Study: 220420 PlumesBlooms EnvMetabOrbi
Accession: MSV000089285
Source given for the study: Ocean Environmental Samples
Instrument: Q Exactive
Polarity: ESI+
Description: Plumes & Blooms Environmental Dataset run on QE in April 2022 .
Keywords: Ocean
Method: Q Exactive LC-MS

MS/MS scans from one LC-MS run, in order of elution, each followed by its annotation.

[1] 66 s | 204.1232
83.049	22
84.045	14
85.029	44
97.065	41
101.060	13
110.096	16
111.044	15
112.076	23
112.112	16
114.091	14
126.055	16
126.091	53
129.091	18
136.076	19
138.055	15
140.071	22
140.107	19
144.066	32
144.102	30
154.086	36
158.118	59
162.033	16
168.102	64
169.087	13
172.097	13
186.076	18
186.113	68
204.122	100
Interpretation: Peaks explained: 186.113 C9H16NO3+, 168.102 C9H14NO2+, 158.118 C8H16NO2+, 126.091 C7H12NO+. The ion is C9H18NO4+.

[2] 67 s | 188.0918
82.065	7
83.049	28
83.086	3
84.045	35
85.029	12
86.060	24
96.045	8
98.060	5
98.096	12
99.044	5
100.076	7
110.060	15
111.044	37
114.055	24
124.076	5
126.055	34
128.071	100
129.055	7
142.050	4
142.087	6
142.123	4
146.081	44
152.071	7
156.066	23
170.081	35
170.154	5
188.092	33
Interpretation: Fragments: 146.081 C6H12NO3+, 128.071 C6H10NO2+, 111.044 C6H7O2+. The ion is C8H14NO4+. Possibly formed in the source.

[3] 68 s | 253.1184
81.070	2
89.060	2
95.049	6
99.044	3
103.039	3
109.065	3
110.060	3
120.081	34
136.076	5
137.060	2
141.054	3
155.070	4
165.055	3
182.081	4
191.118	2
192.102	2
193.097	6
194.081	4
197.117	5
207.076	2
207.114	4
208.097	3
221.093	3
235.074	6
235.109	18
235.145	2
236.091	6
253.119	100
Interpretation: Likely formula C12H16N2O4 ([M+H]+, ion C12H17N2O4+).
Structure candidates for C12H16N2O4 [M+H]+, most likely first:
  H-Phe-Ser-OH, NC(Cc1ccccc1)C(=O)NC(CO)C(=O)O: 0.06
  H-Beta-Ala-Tyr-OH, NCCC(=O)NC(Cc1ccc(O)cc1)C(=O)O: 0.04
  none of these: 0.90
